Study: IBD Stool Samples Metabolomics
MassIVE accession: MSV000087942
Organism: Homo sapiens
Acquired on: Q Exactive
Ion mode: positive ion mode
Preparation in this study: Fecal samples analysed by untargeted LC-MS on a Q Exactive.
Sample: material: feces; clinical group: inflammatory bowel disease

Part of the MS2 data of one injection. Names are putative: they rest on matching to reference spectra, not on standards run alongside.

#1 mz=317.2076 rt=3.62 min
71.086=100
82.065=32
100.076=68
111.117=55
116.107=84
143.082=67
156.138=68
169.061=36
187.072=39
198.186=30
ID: Formula only (level 4): C15H28N2O5, [M+H]+.
Fragment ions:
  71.086 C5H11+
  82.065 C5H8N+
  100.076 C5H10NO+
  111.117 C8H15+
  116.107 C6H14NO+
  143.082 C6H11N2O2+
  156.138 C9H18NO+
  169.061 C7H9N2O3+
  187.072 C7H11N2O4+
  198.186 C12H24NO+

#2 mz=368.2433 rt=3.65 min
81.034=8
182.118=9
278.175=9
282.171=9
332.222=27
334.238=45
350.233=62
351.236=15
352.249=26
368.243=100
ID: Ion formula C20H34NO5+; adduct and structure open. Estimated probability 0.99.
Fragment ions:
  81.034 C5H5O+
  182.118 C10H16NO2+
  278.175 C16H24NO3+ (loss of C4H10O2)
  282.171 C15H24NO4+ (loss of C5H10O)
  332.222 C20H30NO3+ (loss of 2 H2O)
  350.233 C20H32NO4+ (loss of H2O)
  368.243 precursor

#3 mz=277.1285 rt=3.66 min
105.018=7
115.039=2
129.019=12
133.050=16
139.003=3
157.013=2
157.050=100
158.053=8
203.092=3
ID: [M+H]+, C12H20O7, CCOC(=O)CC(O)(CC(=O)OCC)C(=O)OCC, Triethyl citrate [level 2].
Fragment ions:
  105.018 C3H5O4+
  115.039 C5H7O3+
  129.019 C5H5O4+
  133.050 C5H9O4+
  157.050 C7H9O4+
  203.092 C9H15O5+ (loss of C3H6O2)
